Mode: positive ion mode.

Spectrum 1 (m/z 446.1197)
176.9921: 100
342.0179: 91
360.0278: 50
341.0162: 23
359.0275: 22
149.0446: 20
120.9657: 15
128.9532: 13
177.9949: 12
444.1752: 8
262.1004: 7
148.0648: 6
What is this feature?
Unknown. Retention time: 26.8 min.

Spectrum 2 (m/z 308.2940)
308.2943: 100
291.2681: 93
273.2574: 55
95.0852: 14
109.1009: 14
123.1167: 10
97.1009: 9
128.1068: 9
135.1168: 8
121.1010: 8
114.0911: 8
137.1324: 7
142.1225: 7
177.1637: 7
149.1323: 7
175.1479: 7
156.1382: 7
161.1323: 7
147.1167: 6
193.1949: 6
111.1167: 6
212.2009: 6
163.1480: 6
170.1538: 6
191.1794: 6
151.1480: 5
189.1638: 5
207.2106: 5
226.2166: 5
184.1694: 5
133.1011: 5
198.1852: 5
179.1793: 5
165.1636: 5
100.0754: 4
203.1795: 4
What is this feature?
Ion formula C20H38NO+; adduct and structure open. Estimated probability 0.99. Retention time: 25.7 min.

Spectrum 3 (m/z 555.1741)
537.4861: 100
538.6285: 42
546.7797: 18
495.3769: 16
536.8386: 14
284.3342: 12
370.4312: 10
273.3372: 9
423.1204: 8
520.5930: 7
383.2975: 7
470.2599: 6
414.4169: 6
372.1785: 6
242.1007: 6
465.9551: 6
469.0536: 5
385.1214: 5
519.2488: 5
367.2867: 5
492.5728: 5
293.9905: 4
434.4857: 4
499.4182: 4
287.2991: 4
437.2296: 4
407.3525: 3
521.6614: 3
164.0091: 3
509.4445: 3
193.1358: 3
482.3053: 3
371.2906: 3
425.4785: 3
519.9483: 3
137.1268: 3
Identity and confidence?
No annotation. Retention time: 25.6 min.

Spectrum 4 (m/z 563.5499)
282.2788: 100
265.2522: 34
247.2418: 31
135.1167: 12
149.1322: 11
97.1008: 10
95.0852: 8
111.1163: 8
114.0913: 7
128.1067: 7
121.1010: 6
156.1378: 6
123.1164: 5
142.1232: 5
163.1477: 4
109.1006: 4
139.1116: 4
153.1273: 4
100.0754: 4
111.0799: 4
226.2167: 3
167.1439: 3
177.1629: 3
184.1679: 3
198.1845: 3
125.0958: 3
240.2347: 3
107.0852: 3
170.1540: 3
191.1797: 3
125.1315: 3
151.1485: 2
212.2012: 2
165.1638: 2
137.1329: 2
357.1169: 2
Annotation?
Ion formula C36H71N2O2+; adduct and structure open. Class: Fatty Acyls. Estimated probability 1.00. Retention time: 24.3 min.

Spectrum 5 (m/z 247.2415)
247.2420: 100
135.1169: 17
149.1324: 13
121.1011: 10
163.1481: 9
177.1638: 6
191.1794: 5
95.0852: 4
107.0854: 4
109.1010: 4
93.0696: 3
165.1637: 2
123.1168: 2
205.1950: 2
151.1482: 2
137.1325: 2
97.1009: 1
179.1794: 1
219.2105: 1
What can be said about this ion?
Ion formula C18H31+; adduct and structure open. Estimated probability 1.00. Retention time: 25.4 min.

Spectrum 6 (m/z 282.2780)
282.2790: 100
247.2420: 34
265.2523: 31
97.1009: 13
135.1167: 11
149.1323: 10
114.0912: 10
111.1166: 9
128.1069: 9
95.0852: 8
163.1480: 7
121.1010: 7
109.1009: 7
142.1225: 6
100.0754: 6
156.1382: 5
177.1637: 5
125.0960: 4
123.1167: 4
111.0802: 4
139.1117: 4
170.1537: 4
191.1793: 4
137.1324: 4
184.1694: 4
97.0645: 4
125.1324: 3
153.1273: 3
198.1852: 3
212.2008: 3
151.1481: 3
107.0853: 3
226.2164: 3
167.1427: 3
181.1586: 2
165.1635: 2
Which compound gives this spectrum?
Ion formula C18H36NO+; adduct and structure open. Class: Fatty Acyls. Estimated probability 1.00. Retention time: 24.7 min.

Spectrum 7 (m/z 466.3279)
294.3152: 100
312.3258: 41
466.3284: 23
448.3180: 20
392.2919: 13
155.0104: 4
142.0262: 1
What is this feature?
Likely formula C23H48NO6P ([M+H]+, ion C23H49NO6P+). Class: Glycerophospholipids. Estimated probability 0.98. Retention time: 26.3 min.

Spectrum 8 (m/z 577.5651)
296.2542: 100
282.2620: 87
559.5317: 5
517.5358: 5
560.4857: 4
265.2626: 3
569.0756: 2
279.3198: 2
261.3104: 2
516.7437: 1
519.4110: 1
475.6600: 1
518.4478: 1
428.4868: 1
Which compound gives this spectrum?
No confident match or formula. Retention time: 27.1 min.

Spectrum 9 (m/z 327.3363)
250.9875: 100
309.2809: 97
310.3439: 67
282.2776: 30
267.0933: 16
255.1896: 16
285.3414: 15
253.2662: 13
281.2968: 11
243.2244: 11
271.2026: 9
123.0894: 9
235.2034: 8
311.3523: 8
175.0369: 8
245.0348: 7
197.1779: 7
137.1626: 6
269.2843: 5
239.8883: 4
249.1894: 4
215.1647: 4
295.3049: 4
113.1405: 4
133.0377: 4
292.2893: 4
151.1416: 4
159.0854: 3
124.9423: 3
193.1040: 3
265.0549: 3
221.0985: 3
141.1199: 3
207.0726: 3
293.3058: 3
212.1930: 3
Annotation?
Unassigned. Retention time: 27.0 min.

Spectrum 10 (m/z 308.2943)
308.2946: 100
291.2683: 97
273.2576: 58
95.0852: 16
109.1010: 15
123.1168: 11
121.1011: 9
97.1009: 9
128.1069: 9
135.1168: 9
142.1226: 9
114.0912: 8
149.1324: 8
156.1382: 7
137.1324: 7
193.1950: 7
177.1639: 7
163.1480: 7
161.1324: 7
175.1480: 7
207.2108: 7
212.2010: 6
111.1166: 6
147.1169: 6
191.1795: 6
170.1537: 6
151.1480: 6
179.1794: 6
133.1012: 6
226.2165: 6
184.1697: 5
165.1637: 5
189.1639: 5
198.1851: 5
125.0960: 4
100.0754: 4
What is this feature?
Ion formula C20H38NO+; adduct and structure open. Estimated probability 0.99. Retention time: 26.8 min.

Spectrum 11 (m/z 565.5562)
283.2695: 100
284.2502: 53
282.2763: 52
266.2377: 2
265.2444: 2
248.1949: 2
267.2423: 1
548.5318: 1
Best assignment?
Unassigned. Retention time: 25.4 min.

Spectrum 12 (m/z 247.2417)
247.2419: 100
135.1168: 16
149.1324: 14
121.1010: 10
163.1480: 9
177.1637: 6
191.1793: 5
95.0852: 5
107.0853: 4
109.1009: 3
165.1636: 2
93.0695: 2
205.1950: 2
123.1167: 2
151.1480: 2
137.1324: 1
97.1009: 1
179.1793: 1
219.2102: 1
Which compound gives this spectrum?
Ion formula C18H31+; adduct and structure open. Estimated probability 1.00. Retention time: 24.3 min.

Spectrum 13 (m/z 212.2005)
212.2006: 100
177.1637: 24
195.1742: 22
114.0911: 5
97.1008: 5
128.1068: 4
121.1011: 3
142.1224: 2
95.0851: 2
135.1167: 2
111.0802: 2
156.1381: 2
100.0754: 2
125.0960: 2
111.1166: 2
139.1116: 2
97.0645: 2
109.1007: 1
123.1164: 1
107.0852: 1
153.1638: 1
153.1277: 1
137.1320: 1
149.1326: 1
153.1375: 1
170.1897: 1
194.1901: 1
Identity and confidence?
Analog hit: delta-Tridecalactone | CCCCCCCCC1CCCC(=O)O1 | [M+H]+ | delta -0.9840 | +HN -O. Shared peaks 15, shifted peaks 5. That gives C13H25NO ([M+H]+). Reads as O replaced by NH (such as acid to amide). The formula is firmer than the structure. Retention time: 25.5 min.

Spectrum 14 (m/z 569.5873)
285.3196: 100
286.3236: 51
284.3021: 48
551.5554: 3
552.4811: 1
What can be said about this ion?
Not annotated. Retention time: 29.2 min.

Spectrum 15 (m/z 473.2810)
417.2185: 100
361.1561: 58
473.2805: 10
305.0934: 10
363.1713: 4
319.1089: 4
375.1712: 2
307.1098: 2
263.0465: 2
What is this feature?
Likely formula C28H41O4P ([M+H]+, ion C28H42O4P+). Class: Organic phosphoric acids and derivatives. Estimated probability 0.92. Retention time: 28.7 min.
Structure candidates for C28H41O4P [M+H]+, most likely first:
CC(C)(C)c1cc2c(c(C(C)(C)C)c1)OP(=O)(O)Oc1c-2cc(C(C)(C)C)cc1C(C)(C)C 0.49
CCCc1cc2c(c(C(C)(C)C)c1)OP(=O)(O)Oc1c(cc(CCC)cc1C(C)(C)C)CC2 0.03
none of these 0.48

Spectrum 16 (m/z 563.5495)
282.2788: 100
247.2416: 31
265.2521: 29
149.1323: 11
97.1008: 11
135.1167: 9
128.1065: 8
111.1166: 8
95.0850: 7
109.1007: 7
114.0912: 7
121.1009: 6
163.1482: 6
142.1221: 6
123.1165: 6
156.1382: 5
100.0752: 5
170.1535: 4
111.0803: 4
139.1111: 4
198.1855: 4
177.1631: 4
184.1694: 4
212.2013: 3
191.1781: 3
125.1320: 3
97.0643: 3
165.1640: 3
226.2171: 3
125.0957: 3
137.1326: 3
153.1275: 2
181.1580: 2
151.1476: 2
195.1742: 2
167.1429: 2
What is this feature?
Ion formula C36H71N2O2+; adduct and structure open. Class: Fatty Acyls. Estimated probability 1.00. Retention time: 25.4 min.

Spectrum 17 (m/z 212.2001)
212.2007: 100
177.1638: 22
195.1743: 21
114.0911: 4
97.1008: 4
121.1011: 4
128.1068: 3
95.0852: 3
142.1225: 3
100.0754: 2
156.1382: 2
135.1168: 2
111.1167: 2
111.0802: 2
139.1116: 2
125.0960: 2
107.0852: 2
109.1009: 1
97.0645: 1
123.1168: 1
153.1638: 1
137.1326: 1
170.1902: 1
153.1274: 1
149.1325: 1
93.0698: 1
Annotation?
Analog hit: delta-Tridecalactone | CCCCCCCCC1CCCC(=O)O1 | [M+H]+ | delta -0.9840 | +HN -O. 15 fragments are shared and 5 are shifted. Ion C13H26NO+, neutral C13H25NO. Most simply O replaced by NH (such as acid to amide), position undetermined. The scaffold is a hypothesis. Retention time: 24.4 min.

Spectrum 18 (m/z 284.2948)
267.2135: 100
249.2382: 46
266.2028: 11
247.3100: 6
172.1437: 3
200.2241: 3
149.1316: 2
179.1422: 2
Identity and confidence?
No annotation. Retention time: 27.6 min.

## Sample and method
Source: Homo sapiens
Acquired on: LTQ Orbitrap Velos
Time: 3 hours
Method: lipidomics, positive mode
Material: Calu-3 2B4 cells
Treatment: MERS-CoV delta16 mutant infection
Title: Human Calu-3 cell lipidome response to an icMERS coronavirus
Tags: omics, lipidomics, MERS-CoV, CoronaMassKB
